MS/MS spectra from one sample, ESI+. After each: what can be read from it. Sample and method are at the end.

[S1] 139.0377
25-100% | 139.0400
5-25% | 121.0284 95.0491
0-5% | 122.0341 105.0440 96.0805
Ion C7H7O3+, likely [M+H]+ of C7H6O3; structure open. Confidence 0.96. It comes off at 1.6 min.
Fragment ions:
  95.0491 C6H7O+ (loss of CO2)
  121.0284 C7H5O2+ (loss of H2O)
  139.0400 C7H7O3+ (precursor)

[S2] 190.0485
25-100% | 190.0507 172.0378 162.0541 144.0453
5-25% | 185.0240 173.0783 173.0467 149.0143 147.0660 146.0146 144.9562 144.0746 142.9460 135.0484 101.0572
Ion C10H8NO3+, likely [M+H]+ of C10H7NO3; structure open. Confidence 0.91. It comes off at 1.9 min.
Fragment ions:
  144.0453 C9H6NO+ (loss of CH2O2)
  162.0541 C9H8NO2+ (loss of CO)
  172.0378 C10H6NO2+ (loss of H2O)
  190.0507 C10H8NO3+ (precursor)
Structure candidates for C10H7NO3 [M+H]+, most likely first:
  Kynurenic acid, O=C(O)c1cc(=O)c2ccccc2[nH]1: 0.19
  3-(4-hydroxyphenyl)-2-isocyanoprop-2-enoic acid, [C-]#[N+]C(=Cc1ccc(O)cc1)C(=O)O: 0.04
  other: 0.77

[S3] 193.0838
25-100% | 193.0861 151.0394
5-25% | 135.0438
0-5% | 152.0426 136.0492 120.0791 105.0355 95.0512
Composition C11H13O3+; not identified further. Confidence 0.98. It comes off at 2.5 min.
Fragment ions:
  135.0438 C8H7O2+ (loss of C3H6O)
  151.0394 C8H7O3+ (loss of C3H6)
  193.0861 C11H13O3+ (precursor)

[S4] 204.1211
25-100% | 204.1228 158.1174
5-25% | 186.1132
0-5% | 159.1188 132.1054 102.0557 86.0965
Composition C9H18NO4+; not identified further. Likely class: Carboxylic acids and derivatives. Confidence 0.92. It comes off at 2.7 min.
Fragment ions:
  86.0965 C5H12N+ (loss of C4H6O4)
  158.1174 C8H16NO2+ (loss of CH2O2)
  186.1132 C9H16NO3+ (loss of H2O)
  204.1228 C9H18NO4+ (precursor)

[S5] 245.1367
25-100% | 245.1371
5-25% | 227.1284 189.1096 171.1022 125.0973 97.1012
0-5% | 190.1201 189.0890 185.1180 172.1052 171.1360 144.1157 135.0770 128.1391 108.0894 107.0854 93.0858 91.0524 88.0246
Composition C12H21O5+; not identified further. Confidence 1.00. It comes off at 3.0 min.
Fragment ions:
  91.0524 C7H7+ (loss of C5H14O5)
  97.1012 C7H13+ (loss of C5H8O5)
  107.0854 C8H11+ (loss of C4H10O5)
  125.0973 C8H13O+ (loss of C4H8O4)
  171.1022 C9H15O3+ (loss of C3H6O2)
  171.1360 C10H19O2+ (loss of C2H2O3)
  185.1180 C10H17O3+ (loss of C2H4O2)
  227.1284 C12H19O4+ (loss of H2O)
  245.1371 C12H21O5+ (precursor)

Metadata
Organism: Homo sapiens
Mass spectrometer: maXis
Preparation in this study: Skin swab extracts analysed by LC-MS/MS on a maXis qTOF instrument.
Sample metadata: material: skin swab extract
Data set: skin swabs
Repository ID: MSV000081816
